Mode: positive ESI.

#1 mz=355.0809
intense:
58.0648,265.0489 [C16H9O4+ (C3H6O3 lost)],293.0433 [C17H9O5+ (C2H6O2 lost)],294.0518 [C17H10O5+•],322.0464 [C18H10O6+•]
moderate:
51.9389,53.0022 [C3HO+],86.0598,96.0800,118.0657,142.0469,176.0707,184.0768,196.0778,223.0861,226.1223,237.0532 [C15H9O3+ (C4H6O4 lost)],238.0621 [C15H10O3+•],240.0435,249.0533 [C16H9O3+ (C3H6O4 lost)],266.0566 [C16H10O4+•],279.0297,281.0438 [C16H9O5+ (C3H6O2 lost)],283.0601 [C16H11O5+ (C3H4O2 lost)],295.0599 [C17H11O5+ (C2H4O2 lost)],296.0319,311.0553 [C17H11O6+ (C2H4O lost)],323.0573
C19H15O7+; most likely C19H14O7 as [M+H]+. No structure assigned. It comes off at 6.8 min.

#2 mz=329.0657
intense:
329.0655 [C17H13O7+ (precursor)]
moderate:
243.0654 [C14H11O4+ (C3H2O3 lost)],283.0601 [C16H11O5+ (CH2O2 lost)],311.0555 [C17H11O6+ (H2O lost)]
faint:
214.0629,215.0699 [C13H11O3+ (C4H2O4 lost)],227.0692,255.0640 [C15H11O4+ (C2H2O3 lost)],268.0352,270.0519,296.0322,300.0628,301.0701 [C16H13O6+ (CO lost)]
C17H13O7+; most likely C17H12O7 as [M+H]+. No structure assigned. Likely class: Coumarins and derivatives. It comes off at 7.1 min.
Ranked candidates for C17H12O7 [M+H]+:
  0.22 aflatoxin G1, COc1cc2c(c3oc(=O)c4c(c13)CCOC4=O)C1C=COC1O2
  0.21 Aflatoxin M1, COc1cc2c(c3oc(=O)c4c(c13)CCC4=O)C1(O)C=COC1O2
  0.16 Aflatoxin Q1, COc1cc2c(c3oc(=O)c4c(c13)C(O)CC4=O)C1C=COC1O2
  0.05 Aflatoxin B1 exo-8,9-epoxide, COc1cc2c(c3oc(=O)c4c(c13)CCC4=O)C1C(O2)OC2OC21
  0.36 none of these

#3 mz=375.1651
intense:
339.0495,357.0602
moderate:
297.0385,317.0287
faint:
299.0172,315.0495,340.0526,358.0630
No annotation. It comes off at 5.1 min.

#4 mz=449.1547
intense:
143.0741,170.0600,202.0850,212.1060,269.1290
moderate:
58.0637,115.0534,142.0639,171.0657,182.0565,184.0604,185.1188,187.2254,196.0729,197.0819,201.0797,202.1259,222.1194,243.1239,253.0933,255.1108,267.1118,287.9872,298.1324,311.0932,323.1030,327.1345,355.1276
Unknown. It comes off at 5.9 min.

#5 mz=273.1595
intense:
173.1067 [C11H13N2+ (C5H8O2 lost)],196.1115 [C14H14N+ (C2H7NO2 lost)],217.0969 [C12H13N2O2+ (C4H8 lost)],256.1332 [C16H18NO2+ (NH3 lost)]
moderate:
132.0800 [C9H10N+ (C7H11NO2 lost)],144.0801 [C10H10N+ (C6H11NO2 lost)],156.0790,171.0903 [C11H11N2+ (C5H10O2 lost)],171.9340,182.0977,183.1724,188.0713,190.0745,200.0685,200.1434 [C14H18N+ (C2H3NO2 lost)],205.0961 [C11H13N2O2+ (C5H8 lost)],210.1289,238.1221 [C16H16NO+ (H2O + NH3 lost)],273.1594 [C16H21N2O2+ (precursor)]
faint:
130.0649 [C9H8N+ (C7H13NO2 lost)],238.7684,255.1390
C16H21N2O2+; most likely C16H20N2O2 as [M+H]+. No structure assigned. It comes off at 5.9 min.
Ranked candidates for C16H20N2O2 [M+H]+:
  0.35 CC(C)=CCc1cccc2[nH]cc(CC(N)C(=O)O)c12
  0.11 7-(3-methylbut-2-enyl)-tryptophan, CC(C)=CCc1cccc2c(CC(N)C(=O)O)c[nH]c12
  0.04 CC(C)=CCc1[nH]c2ccccc2c1CC(N)C(=O)O
  0.50 none of these

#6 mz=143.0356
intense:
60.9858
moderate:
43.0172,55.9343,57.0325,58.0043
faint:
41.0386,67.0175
No confident match or formula. It comes off at 3.9 min.

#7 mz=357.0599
intense:
43.0172 [C2H3O+],153.0174 [C7H5O4+],237.0533 [C15H9O3+ (C3H4O5 lost)],265.0503,321.0395,339.0498 [C18H11O7+ (H2O lost)]
moderate:
55.0170 [C3H3O+],65.0384 [C5H5+],144.0801,152.0596,157.0650 [C11H9O+ (C7H4O7 lost)],171.0432 [C11H7O2+ (C7H6O6 lost)],177.0202,181.0659,191.0338 [C10H7O4+ (C8H6O4 lost)],193.0655,205.0105,213.0547 [C13H9O3+ (C5H4O5 lost)],219.0287 [C11H7O5+ (C7H6O3 lost)],238.0651,241.0484 [C14H9O4+ (C4H4O4 lost)],247.0241 [C12H7O6+ (C6H6O2 lost)],268.0395,269.0449 [C15H9O5+ (C3H4O3 lost)],293.0467,297.0380 [C16H9O6+ (C2H4O2 lost)],310.0449,339.0233
C18H13O8+; most likely C18H12O8 as [M+H]+. No structure assigned. It comes off at 7.0 min.

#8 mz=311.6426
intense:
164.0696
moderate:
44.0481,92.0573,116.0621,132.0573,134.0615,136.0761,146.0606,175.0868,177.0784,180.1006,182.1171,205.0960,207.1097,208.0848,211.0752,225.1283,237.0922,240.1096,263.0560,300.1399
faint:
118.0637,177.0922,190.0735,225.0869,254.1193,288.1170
No confident match or formula. It comes off at 5.6 min.

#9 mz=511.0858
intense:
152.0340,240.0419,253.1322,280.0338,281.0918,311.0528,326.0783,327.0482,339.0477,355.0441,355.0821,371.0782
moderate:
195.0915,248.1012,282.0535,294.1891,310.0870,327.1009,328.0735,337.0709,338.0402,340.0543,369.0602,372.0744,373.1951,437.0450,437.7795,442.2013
No annotation. It comes off at 5.4 min.

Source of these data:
Source: Aspergillus section Flavi
Acquired on: Agilent Quadrupole Time-of-Flight LC/MS
Sample: material: agar culture plugs; extract: isopropanol:ethyl acetate (1:3) with 1% formic acid; medium: Czapek yeast agar (CYA); time: 7 days
Project: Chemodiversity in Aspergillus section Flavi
